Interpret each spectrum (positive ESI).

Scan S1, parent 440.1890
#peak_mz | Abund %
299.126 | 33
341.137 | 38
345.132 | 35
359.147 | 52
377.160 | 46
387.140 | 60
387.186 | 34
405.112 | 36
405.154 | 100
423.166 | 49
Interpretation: Ion formula C21H30NO9+; adduct and structure open. Eluted at 4.9 min.
Peak formulas, by exact mass: m/z 299.126 C18H19O4+ (loss of C3H11NO5); m/z 341.137 C20H21O5+ (loss of CH9NO4); m/z 345.132 C19H21O6+ (loss of C2H9NO3); m/z 359.147 C20H23O6+ (loss of CH7NO3); m/z 387.186 C18H29NO8+•; m/z 405.154 C21H25O8+ (loss of H2O + NH3)

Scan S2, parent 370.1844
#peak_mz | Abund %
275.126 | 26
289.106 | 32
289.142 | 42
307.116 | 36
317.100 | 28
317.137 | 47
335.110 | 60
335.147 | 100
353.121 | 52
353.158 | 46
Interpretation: C18H28NO7+; most likely C18H24O7 as [M+NH4]+. No structure assigned. Eluted at 5.0 min.
Peak formulas, by exact mass: m/z 275.126 C16H19O4+ (loss of C2H9NO3); m/z 289.106 C16H17O5+ (loss of C2H11NO2); m/z 289.142 C17H21O4+ (loss of CH7NO3); m/z 307.116 C16H19O6+ (loss of C2H9NO); m/z 317.137 C18H21O5+ (loss of 2 H2O + NH3); m/z 335.147 C18H23O6+ (loss of H2O + NH3); m/z 353.158 C18H25O7+ (loss of NH3)

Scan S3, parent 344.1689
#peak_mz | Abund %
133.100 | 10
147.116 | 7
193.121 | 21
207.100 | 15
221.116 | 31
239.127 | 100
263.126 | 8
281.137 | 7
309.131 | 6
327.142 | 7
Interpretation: C16H26NO7+; most likely C16H22O7 as [M+NH4]+. No structure assigned. Eluted at 5.0 min.
Peak formulas, by exact mass: m/z 133.100 C10H13+; m/z 147.116 C11H15+ (loss of C5H11NO7); m/z 193.121 C12H17O2+ (loss of C4H9NO5); m/z 207.100 C12H15O3+ (loss of C4H11NO4); m/z 221.116 C13H17O3+ (loss of C3H9NO4); m/z 239.127 C13H19O4+ (loss of C3H7NO3); m/z 263.126 C15H19O4+ (loss of CH7NO3); m/z 281.137 C15H21O5+ (loss of CH5NO2); m/z 309.131 C16H21O6+ (loss of H2O + NH3); m/z 327.142 C16H23O7+ (loss of NH3)
Structure candidates for C16H22O7 [M+NH4]+, most likely first: 6% CC1CCC2C(CC(=O)O)C(=O)OC3OC4(C)CCC1C32OO4; 4% COC(=O)C(C)(CCC1(C)CCC(=O)O1)C1C(=O)OC(=O)C1C; 90% none of these

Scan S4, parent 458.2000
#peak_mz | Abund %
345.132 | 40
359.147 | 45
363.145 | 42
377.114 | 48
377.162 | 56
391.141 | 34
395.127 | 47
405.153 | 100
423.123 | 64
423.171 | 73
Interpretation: C21H32NO10+; most likely C21H28O10 as [M+NH4]+. No structure assigned. Eluted at 5.0 min.
Peak formulas, by exact mass: m/z 345.132 C19H21O6+ (loss of C2H11NO4); m/z 359.147 C20H23O6+ (loss of CH9NO4); m/z 405.153 C21H25O8+ (loss of 2 H2O + NH3)

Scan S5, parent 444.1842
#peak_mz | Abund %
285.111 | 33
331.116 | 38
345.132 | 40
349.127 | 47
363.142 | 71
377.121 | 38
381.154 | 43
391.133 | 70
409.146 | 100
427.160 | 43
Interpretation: C20H30NO10+; most likely C20H26O10 as [M+NH4]+. No structure assigned. Eluted at 5.0 min.
Peak formulas, by exact mass: m/z 285.111 C17H17O4+ (loss of C3H13NO6); m/z 331.116 C18H19O6+ (loss of C2H11NO4); m/z 345.132 C19H21O6+ (loss of CH9NO4); m/z 349.127 C18H21O7+ (loss of C2H9NO3); m/z 363.142 C19H23O7+ (loss of CH7NO3); m/z 377.121 C19H21O8+ (loss of CH9NO2); m/z 381.154 C19H25O8+ (loss of CH5NO2); m/z 409.146 C20H25O9+ (loss of H2O + NH3)

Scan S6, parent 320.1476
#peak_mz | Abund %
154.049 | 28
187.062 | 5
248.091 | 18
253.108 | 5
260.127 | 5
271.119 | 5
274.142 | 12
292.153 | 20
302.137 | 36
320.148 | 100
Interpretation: C17H22NO5+; most likely C17H21NO5 as [M+H]+. No structure assigned. Eluted at 5.0 min.
Peak formulas, by exact mass: m/z 154.049 C7H8NO3+ (loss of C10H14O2); m/z 187.062 C11H9NO2+•; m/z 248.091 C13H14NO4+ (loss of C4H8O); m/z 253.108 C16H15NO2+•; m/z 260.127 C15H18NO3+ (loss of C2H4O2); m/z 271.119 C16H17NO3+•; m/z 274.142 C16H20NO3+ (loss of CH2O2); m/z 292.153 C16H22NO4+ (loss of CO); m/z 302.137 C17H20NO4+ (loss of H2O); m/z 320.148 precursor

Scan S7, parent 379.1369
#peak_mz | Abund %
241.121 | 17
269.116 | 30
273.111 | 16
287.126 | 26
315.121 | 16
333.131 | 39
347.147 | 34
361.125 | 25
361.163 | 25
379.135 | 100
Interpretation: No confident match or formula. Eluted at 5.1 min.

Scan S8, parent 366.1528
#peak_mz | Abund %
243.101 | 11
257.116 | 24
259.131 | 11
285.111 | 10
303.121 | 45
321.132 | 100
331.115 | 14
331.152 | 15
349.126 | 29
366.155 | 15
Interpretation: C18H24NO7+; most likely C18H20O7 as [M+NH4]+. No structure assigned. Eluted at 5.1 min.
Peak formulas, by exact mass: m/z 243.101 C15H15O3+ (loss of C3H9NO4); m/z 257.116 C16H17O3+ (loss of C2H7NO4); m/z 259.131 C16H19O3+ (loss of C2H5NO4); m/z 285.111 C17H17O4+ (loss of CH7NO3); m/z 303.121 C17H19O5+ (loss of CH5NO2); m/z 321.132 C17H21O6+ (loss of CH3NO); m/z 331.115 C18H19O6+ (loss of H2O + NH3); m/z 349.126 C18H21O7+ (loss of NH3); m/z 366.155 precursor

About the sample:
Source given for the study: environmental samples
Mass spectrometer: Q Exactive
Preparation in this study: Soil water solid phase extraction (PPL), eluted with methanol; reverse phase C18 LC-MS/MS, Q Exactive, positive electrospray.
Setting: Amazon rain-forest soil
Method: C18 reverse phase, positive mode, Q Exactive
Extract: solid phase extraction (PPL), methanol
Material: soil dissolved organic matter
Title: Soil DOM
Tags: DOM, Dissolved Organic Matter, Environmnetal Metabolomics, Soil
